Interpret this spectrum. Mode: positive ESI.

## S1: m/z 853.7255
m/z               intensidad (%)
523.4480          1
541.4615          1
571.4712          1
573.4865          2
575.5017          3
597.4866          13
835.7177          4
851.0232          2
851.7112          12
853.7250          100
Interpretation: Best ion formula, uncertain: C55H97O6+. RT = 538 s.
Annotated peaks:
  853.7250: precursor
  835.7177: C55H95O5+
  597.4866: C39H65O4+
  575.5017: C37H67O4+
  573.4865: C37H65O4+
  571.4712: C37H63O4+
  541.4615: C36H61O3+
  523.4480: C36H59O2+

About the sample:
Source: Rattus norvegicus
Preparation in this study: Lipid extraction from supraspinatus muscle.
Time: 60 days after surgery
Health: rotator cuff tear
Material: supraspinatus muscle
Setting: left shoulder
Dataset: Metabolomics Workbench ST000666 - GNPS - Rat Rotator Cuff Lipidomics
Accession: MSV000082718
